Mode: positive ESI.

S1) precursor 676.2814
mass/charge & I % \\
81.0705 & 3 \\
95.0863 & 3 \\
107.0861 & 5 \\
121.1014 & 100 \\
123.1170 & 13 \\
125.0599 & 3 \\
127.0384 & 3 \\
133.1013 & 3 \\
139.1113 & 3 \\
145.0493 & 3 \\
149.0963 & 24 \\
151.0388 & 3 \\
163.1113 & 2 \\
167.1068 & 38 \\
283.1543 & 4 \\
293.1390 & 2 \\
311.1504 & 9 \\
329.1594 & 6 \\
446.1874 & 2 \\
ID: Likely formula C30H42O16 ([M+NH4]+, ion C30H46NO16+). RT 4.6 min.
Fragment ions: m/z 329.1594 C16H25O7+; m/z 283.1543 C15H23O5+; m/z 167.1068 C10H15O2+; m/z 149.0963 C10H13O+; m/z 123.1170 C9H15+; m/z 121.1014 C9H13+; m/z 107.0861 C8H11+

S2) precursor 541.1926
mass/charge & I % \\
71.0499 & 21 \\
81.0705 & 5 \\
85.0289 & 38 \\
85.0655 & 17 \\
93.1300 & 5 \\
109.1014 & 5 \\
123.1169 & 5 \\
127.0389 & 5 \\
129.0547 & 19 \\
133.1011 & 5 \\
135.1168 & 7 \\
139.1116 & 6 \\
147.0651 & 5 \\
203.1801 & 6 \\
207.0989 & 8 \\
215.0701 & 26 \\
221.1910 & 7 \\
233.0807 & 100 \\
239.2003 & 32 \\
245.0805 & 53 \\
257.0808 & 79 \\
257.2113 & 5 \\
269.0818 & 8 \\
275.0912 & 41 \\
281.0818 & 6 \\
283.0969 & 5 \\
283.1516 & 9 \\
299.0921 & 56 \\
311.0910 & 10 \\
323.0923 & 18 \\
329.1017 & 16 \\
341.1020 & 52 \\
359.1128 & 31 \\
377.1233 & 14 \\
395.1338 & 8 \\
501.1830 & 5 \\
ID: Likely formula C25H32O13 ([M+H]+, ion C25H33O13+). Class: Organooxygen compounds. RT 4.6 min.
Fragment ions: m/z 395.1338 C19H23O9+; m/z 377.1233 C19H21O8+; m/z 359.1128 C19H19O7+; m/z 329.1017 C18H17O6+; m/z 299.0921 C17H15O5+; m/z 283.0969 C17H15O4+; m/z 281.0818 C17H13O4+; m/z 275.0912 C15H15O5+; m/z 269.0818 C16H13O4+; m/z 257.0808 C15H13O4+; m/z 245.0805 C14H13O4+; m/z 239.2003 C15H27O2+; m/z 233.0807 C13H13O4+; m/z 221.1910 C15H25O+; m/z 215.0701 C13H11O3+; m/z 203.1801 C15H23+; m/z 147.0651 C6H11O4+; m/z 139.1116 C9H15O+; m/z 135.1168 C10H15+; m/z 133.1011 C10H13+; m/z 129.0547 C6H9O3+; m/z 127.0389 C6H7O3+; m/z 123.1169 C9H15+; m/z 109.1014 C8H13+; m/z 85.0655 C5H9O+; m/z 85.0289 C4H5O2+; m/z 81.0705 C6H9+; m/z 71.0499 C4H7O+
Chance of each structure for C25H32O13 [M+H]+: 0.09 CC(=O)c1c(C)cc2c(O)ccc(OC3OC(COC4OC(C)C(O)C(O)C4O)C(O)C(O)C3O)c2c1O; 0.08 CC(=O)c1c(C)cc2cc(O)cc(OC3OC(COC4OC(C)C(O)C(O)C4O)C(O)C(O)C3O)c2c1O; 0.83 something else

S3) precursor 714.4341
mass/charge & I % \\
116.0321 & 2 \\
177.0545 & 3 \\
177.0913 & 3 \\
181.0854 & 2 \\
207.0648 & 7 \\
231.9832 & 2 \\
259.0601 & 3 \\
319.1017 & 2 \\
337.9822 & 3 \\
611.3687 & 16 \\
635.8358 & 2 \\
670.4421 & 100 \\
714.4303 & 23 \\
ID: No confident match or formula. RT 4.6 min.

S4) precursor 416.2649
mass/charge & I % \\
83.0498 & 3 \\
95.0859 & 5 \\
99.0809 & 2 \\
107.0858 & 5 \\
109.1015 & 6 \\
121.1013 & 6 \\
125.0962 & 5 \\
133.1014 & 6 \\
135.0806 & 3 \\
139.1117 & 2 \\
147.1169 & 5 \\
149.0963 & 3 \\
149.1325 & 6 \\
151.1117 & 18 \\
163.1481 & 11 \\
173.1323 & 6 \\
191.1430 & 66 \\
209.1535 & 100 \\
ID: Ion formula C21H38NO7+; adduct and structure open. RT 4.7 min.
Fragment ions: m/z 209.1535 C13H21O2+; m/z 191.1430 C13H19O+; m/z 173.1323 C13H17+; m/z 163.1481 C12H19+; m/z 151.1117 C10H15O+; m/z 149.1325 C11H17+; m/z 147.1169 C11H15+; m/z 133.1014 C10H13+; m/z 125.0962 C8H13O+; m/z 121.1013 C9H13+; m/z 109.1015 C8H13+; m/z 107.0858 C8H11+; m/z 95.0859 C7H11+

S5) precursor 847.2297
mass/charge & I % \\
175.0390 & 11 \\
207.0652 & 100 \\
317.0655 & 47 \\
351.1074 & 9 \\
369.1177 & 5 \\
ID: Ion formula C39H43O21+; adduct and structure open. RT 4.7 min.
Fragment ions: m/z 369.1177 C17H21O9+; m/z 351.1074 C17H19O8+; m/z 317.0655 C16H13O7+; m/z 207.0652 C11H11O4+; m/z 175.0390 C10H7O3+

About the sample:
Species: Phormium tenax
MS platform: Orbitrap Fusion
Setting: botanical garden, adult live plants
Material: leaf
Study: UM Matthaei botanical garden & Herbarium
Keywords: Plant peptides
